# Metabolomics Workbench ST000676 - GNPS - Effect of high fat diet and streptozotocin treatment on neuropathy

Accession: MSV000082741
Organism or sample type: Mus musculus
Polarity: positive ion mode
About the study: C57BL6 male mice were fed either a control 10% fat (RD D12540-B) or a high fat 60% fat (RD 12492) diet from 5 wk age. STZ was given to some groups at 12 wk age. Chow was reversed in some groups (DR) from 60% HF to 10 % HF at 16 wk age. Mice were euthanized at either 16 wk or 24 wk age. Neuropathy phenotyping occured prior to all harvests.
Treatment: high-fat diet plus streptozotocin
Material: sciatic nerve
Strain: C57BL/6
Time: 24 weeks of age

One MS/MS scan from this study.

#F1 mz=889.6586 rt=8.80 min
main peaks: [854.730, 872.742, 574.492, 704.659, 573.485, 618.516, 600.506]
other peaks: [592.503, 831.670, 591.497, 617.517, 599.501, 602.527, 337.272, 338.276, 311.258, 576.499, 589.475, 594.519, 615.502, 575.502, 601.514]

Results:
F1 (889.6586): Unknown.
